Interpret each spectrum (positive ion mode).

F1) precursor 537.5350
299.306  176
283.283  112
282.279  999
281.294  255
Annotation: Fragments: 299.306 C18H39N2O+, 282.279 C18H36NO+, 281.294 C18H37N2+. Ion C34H69N2O2+, likely [M+H]+ of C34H68N2O2; structure open. Estimated probability 1.00. RT 342 s.
Candidates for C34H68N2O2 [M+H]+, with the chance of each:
  N-[2-(hexadecanoylamino)ethyl]hexadecanamide, CCCCCCCCCCCCCCCC(=O)NCCNC(=O)CCCCCCCCCCCCCCC: 0.58
  other: 0.42

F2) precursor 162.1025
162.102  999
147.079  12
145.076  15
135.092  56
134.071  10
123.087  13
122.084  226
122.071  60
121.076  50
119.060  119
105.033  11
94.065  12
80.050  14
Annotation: Fragment formulas: 122.071 C6H8N3+, 119.060 C7H7N2+. Ion C9H12N3+, likely [M+H]+ of C9H11N3; structure open. Estimated probability 0.72. RT 344 s.

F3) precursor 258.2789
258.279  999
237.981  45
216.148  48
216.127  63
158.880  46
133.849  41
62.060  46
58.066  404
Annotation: Peaks explained: 62.060 C2H8NO+, 58.066 C3H8N+. Composition C16H36NO+; not identified further. Estimated probability 0.98. RT 345 s.

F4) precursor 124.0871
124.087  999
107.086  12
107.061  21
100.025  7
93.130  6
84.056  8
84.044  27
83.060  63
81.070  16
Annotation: Composition C6H10N3+; not identified further. Class: Diazines. Estimated probability 1.00. RT 603 s.

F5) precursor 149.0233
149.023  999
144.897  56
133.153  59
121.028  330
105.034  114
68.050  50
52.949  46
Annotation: Peaks explained: 121.028 C7H5O2+, 105.034 C7H5O+. Composition C8H5O3+; not identified further. Estimated probability 0.98. RT 649 s.

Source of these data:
Mass spectrometer: Q Exactive
Run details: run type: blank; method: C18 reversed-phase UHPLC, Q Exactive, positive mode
Title: SEED - Rat Cecum
